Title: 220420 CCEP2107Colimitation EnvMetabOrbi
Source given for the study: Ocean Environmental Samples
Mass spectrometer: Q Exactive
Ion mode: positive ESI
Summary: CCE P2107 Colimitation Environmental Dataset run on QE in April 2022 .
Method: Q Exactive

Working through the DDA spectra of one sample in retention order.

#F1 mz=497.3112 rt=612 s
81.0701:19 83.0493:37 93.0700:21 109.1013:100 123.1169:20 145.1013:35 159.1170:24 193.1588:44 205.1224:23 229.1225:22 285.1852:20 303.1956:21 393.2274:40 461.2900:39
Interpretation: Composition C27H45O8+; not identified further.
Fragment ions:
  81.0701: C6H9+
  83.0493: C5H7O+
  93.0700: C7H9+
  109.1013: C8H13+
  123.1169: C9H15+
  159.1170: C12H15+
  193.1588: C13H21O+
  205.1224: C13H17O2+
  229.1225: C15H17O2+
  303.1956: C19H27O3+
  393.2274: C22H33O6+
  461.2900: C27H41O6+ loss of 2 H2O

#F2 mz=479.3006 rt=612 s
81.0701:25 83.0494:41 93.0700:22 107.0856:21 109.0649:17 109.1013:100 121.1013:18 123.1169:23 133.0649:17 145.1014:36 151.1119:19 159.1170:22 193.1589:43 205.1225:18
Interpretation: Composition C27H43O7+; not identified further.
Fragment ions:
  81.0701: C6H9+
  83.0494: C5H7O+
  93.0700: C7H9+
  107.0856: C8H11+
  109.0649: C7H9O+
  109.1013: C8H13+
  123.1169: C9H15+
  133.0649: C9H9O+
  151.1119: C10H15O+
  159.1170: C12H15+
  193.1589: C13H21O+
  205.1225: C13H17O2+

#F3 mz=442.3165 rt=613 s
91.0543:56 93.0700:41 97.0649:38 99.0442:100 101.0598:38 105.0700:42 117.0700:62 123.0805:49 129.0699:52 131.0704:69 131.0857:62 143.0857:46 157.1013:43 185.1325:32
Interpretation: Likely formula C24H40O6 ([M+NH4]+, ion C24H44NO6+).
Fragment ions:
  91.0543: C7H7+
  93.0700: C7H9+
  97.0649: C6H9O+
  99.0442: C5H7O2+
  101.0598: C5H9O2+
  105.0700: C8H9+
  117.0700: C9H9+
  123.0805: C8H11O+
  129.0699: C10H9+
  131.0704: C6H11O3+
  131.0857: C10H11+
  143.0857: C11H11+
  157.1013: C12H13+
  185.1325: C14H17+

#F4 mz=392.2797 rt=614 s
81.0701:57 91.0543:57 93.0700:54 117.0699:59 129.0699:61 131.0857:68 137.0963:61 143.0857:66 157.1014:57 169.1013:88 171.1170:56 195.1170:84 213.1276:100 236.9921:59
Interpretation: Composition C23H38NO4+; not identified further.
Fragment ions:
  81.0701: C6H9+
  91.0543: C7H7+
  93.0700: C7H9+
  117.0699: C9H9+
  129.0699: C10H9+
  131.0857: C10H11+
  137.0963: C9H13O+
  143.0857: C11H11+
  157.1014: C12H13+
  169.1013: C13H13+
  171.1170: C13H15+
  195.1170: C15H15+
  213.1276: C15H17O+

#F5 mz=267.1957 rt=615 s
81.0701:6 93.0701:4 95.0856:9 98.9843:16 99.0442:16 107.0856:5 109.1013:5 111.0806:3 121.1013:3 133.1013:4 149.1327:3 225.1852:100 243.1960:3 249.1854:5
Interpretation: Composition C16H27O3+; not identified further.
Fragment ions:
  81.0701: C6H9+
  93.0701: C7H9+
  95.0856: C7H11+
  99.0442: C5H7O2+
  107.0856: C8H11+
  109.1013: C8H13+
  225.1852: C14H25O2+ loss of C2H2O
  249.1854: C16H25O2+ loss of H2O

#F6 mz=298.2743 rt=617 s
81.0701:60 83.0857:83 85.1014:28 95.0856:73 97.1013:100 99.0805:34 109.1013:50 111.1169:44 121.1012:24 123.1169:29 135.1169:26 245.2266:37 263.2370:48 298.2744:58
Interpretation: Composition C18H36NO2+; not identified further. Likely class: Fatty Acyls.
Fragment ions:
  81.0701: C6H9+
  83.0857: C6H11+
  85.1014: C6H13+
  95.0856: C7H11+
  97.1013: C7H13+
  99.0805: C6H11O+
  109.1013: C8H13+
  111.1169: C8H15+
  123.1169: C9H15+
  135.1169: C10H15+
  245.2266: C18H29+ loss of 2 H2O + NH3
  263.2370: C18H31O+ loss of H2O + NH3
  298.2744: C18H36NO2+ precursor

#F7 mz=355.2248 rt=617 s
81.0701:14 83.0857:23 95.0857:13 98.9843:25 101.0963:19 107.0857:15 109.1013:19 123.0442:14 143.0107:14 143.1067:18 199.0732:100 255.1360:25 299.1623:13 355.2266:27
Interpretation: Likely formula C16H35O6P ([M+H]+, ion C16H36O6P+). Likely class: Organic phosphoric acids and derivatives.
Fragment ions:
  81.0701: C6H9+
  83.0857: C6H11+
  95.0857: C7H11+
  98.9843: H4O4P+
  101.0963: C6H13O+
  107.0857: C8H11+
  109.1013: C8H13+
  123.0442: C7H7O2+
  143.0107: C2H8O5P+
  143.1067: C8H15O2+
  199.0732: C6H16O5P+
  255.1360: C10H24O5P+
  299.1623: C12H28O6P+ loss of C4H8
  355.2266: C16H36O6P+ precursor
Structure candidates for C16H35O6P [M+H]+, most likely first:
  CCCCOCCOP(=O)(OCCCC)OCCOCCCC (in silico), p=22%
  none of these, p=78%

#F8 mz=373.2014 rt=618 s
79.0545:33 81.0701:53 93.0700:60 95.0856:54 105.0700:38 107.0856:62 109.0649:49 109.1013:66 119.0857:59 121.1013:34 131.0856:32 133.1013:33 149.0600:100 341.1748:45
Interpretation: Composition C22H29O5+; not identified further.
Fragment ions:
  79.0545: C6H7+
  81.0701: C6H9+
  93.0700: C7H9+
  95.0856: C7H11+
  105.0700: C8H9+
  107.0856: C8H11+
  109.0649: C7H9O+
  109.1013: C8H13+
  119.0857: C9H11+
  131.0856: C10H11+
  149.0600: C9H9O2+
  341.1748: C21H25O4+ loss of CH4O

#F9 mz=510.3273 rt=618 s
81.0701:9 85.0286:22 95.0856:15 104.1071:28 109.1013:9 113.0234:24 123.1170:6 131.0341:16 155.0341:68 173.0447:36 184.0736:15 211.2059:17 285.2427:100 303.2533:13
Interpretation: Composition C24H48NO10+; not identified further.
Fragment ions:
  81.0701: C6H9+
  85.0286: C4H5O2+
  95.0856: C7H11+
  109.1013: C8H13+
  113.0234: C5H5O3+
  123.1170: C9H15+
  131.0341: C5H7O4+
  155.0341: C7H7O4+
  173.0447: C7H9O5+
  184.0736: C9H12O4+•
  211.2059: C14H27O+
  285.2427: C17H33O3+
  303.2533: C17H35O4+

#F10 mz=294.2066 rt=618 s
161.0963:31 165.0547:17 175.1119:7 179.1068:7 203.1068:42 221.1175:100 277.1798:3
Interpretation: Composition C17H28NO3+; not identified further. Likely class: Benzene and substituted derivatives.
Fragment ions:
  161.0963: C11H13O+
  165.0547: C9H9O3+
  175.1119: C12H15O+
  179.1068: C11H15O2+
  221.1175: C13H17O3+ loss of C4H11N

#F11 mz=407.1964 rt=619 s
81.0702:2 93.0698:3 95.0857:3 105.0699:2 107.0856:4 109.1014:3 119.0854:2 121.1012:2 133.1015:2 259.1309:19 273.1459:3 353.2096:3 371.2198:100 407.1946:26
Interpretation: Likely formula C21H33ClO4 ([M+Na]+, ion C21H33ClNaO4+).
Fragment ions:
  259.1309: C14H20NaO3+
  371.2198: C21H32NaO4+ loss of HCl
  407.1946: C21H33ClNaO4+ precursor
Structure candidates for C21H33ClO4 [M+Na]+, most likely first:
  O=C(O)CCCC=CCC1C(Cl)CC(O)C1C=CC(O)C1CCCCC1, p=23%
  COC(=O)CCCCCCC1C(Cl)CC(O)C1C#CC1(O)CCCCC1, p=9%
  none of these, p=68%

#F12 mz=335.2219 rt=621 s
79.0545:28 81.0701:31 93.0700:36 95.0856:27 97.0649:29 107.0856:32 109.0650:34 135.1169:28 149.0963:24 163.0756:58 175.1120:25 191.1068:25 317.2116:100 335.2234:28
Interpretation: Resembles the [M+H-2H2O]+ spectrum of FA 18:2;O3 (m/z 293.2111); the precursor differs by +C2H2O. Ion formula C20H31O4+. The formula is firmer than the structure.
Fragment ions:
  79.0545: C6H7+
  81.0701: C6H9+
  93.0700: C7H9+
  95.0856: C7H11+
  97.0649: C6H9O+
  107.0856: C8H11+
  109.0650: C7H9O+
  135.1169: C10H15+
  149.0963: C10H13O+
  163.0756: C10H11O2+
  175.1120: C12H15O+
  191.1068: C12H15O2+
  317.2116: C20H29O3+ loss of H2O
  335.2234: C20H31O4+ precursor

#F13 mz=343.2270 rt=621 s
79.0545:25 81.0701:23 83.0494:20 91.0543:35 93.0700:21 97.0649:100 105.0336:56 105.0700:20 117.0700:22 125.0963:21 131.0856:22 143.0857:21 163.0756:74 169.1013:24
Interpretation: Composition C22H31O3+; not identified further.
Fragment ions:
  79.0545: C6H7+
  81.0701: C6H9+
  83.0494: C5H7O+
  91.0543: C7H7+
  93.0700: C7H9+
  97.0649: C6H9O+
  105.0336: C7H5O+
  105.0700: C8H9+
  117.0700: C9H9+
  125.0963: C8H13O+
  131.0856: C10H11+
  143.0857: C11H11+
  163.0756: C10H11O2+
  169.1013: C13H13+

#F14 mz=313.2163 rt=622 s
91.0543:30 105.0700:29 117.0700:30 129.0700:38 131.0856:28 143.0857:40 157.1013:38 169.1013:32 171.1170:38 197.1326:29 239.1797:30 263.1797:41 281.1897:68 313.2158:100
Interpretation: Composition C21H29O2+; not identified further.
Fragment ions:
  91.0543: C7H7+
  105.0700: C8H9+
  117.0700: C9H9+
  129.0700: C10H9+
  131.0856: C10H11+
  143.0857: C11H11+
  157.1013: C12H13+
  169.1013: C13H13+
  171.1170: C13H15+
  197.1326: C15H17+
  239.1797: C18H23+ loss of C3H6O2
  263.1797: C20H23+ loss of CH6O2
  281.1897: C20H25O+ loss of CH4O
  313.2158: C21H29O2+ precursor

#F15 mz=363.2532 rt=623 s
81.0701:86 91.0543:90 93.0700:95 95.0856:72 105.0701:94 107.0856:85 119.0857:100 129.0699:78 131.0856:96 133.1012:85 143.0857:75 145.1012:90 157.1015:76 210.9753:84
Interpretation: Likely formula C22H34O4 ([M+H]+, ion C22H35O4+).
Fragment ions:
  81.0701: C6H9+
  91.0543: C7H7+
  93.0700: C7H9+
  95.0856: C7H11+
  105.0701: C8H9+
  107.0856: C8H11+
  119.0857: C9H11+
  129.0699: C10H9+
  131.0856: C10H11+
  143.0857: C11H11+
  157.1015: C12H13+
Structure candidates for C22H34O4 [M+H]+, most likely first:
  dimethyl (5Z,8Z,11Z,14Z)-icosa-5,8,11,14-tetraenedioate, COC(=O)CCCC=CCC=CCC=CCC=CCCCCC(=O)OC, p=19%
  none of these, p=81%

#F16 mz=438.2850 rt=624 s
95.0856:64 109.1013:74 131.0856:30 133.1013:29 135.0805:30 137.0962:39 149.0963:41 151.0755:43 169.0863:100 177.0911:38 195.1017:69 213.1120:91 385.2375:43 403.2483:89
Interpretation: Likely formula C24H36O6 ([M+NH4]+, ion C24H40NO6+).
Fragment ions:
  95.0856: C7H11+
  109.1013: C8H13+
  131.0856: C10H11+
  135.0805: C9H11O+
  137.0962: C9H13O+
  149.0963: C10H13O+
  151.0755: C9H11O2+
  169.0863: C9H13O3+
  177.0911: C11H13O2+
  195.1017: C11H15O3+
  213.1120: C11H17O4+
  385.2375: C24H33O4+ loss of 2 H2O + NH3
  403.2483: C24H35O5+ loss of H2O + NH3

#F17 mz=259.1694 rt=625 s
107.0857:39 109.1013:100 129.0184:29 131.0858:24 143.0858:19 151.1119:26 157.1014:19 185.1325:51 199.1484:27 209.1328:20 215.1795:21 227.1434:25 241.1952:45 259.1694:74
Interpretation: Composition C17H23O2+; not identified further.
Fragment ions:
  107.0857: C8H11+
  109.1013: C8H13+
  131.0858: C10H11+
  143.0858: C11H11+
  151.1119: C10H15O+
  157.1014: C12H13+
  185.1325: C14H17+ loss of C3H6O2
  199.1484: C15H19+ loss of C2H4O2
  209.1328: C16H17+ loss of CH6O2
  215.1795: C16H23+ loss of CO2
  227.1434: C16H19O+ loss of CH4O
  259.1694: C17H23O2+ precursor

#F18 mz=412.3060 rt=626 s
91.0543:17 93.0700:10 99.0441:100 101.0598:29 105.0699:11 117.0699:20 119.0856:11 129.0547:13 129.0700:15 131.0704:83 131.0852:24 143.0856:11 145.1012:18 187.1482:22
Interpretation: Likely formula C23H38O5 ([M+NH4]+, ion C23H42NO5+).
Fragment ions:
  91.0543: C7H7+
  93.0700: C7H9+
  99.0441: C5H7O2+
  101.0598: C5H9O2+
  105.0699: C8H9+
  117.0699: C9H9+
  119.0856: C9H11+
  129.0547: C6H9O3+
  129.0700: C10H9+
  131.0704: C6H11O3+
  131.0852: C10H11+
  143.0856: C11H11+
  187.1482: C14H19+

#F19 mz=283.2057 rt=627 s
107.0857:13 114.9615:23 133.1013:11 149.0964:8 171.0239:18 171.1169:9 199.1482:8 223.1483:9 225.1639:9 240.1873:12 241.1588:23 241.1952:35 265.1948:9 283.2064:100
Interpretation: Composition C20H27O+; not identified further.
Fragment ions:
  107.0857: C8H11+
  149.0964: C10H13O+
  171.1169: C13H15+
  199.1482: C15H19+ loss of C5H8O
  223.1483: C17H19+ loss of C3H8O
  225.1639: C17H21+ loss of C3H6O
  240.1873: C18H24+•
  241.1588: C17H21O+ loss of C3H6
  241.1952: C18H25+ loss of C2H2O
  265.1948: C20H25+ loss of H2O
  283.2064: C20H27O+ precursor

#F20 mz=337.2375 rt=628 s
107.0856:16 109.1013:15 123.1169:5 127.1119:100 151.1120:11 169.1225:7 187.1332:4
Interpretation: Composition C20H33O4+; not identified further.
Fragment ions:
  107.0856: C8H11+
  109.1013: C8H13+
  123.1169: C9H15+
  127.1119: C8H15O+
  151.1120: C10H15O+
  169.1225: C10H17O2+
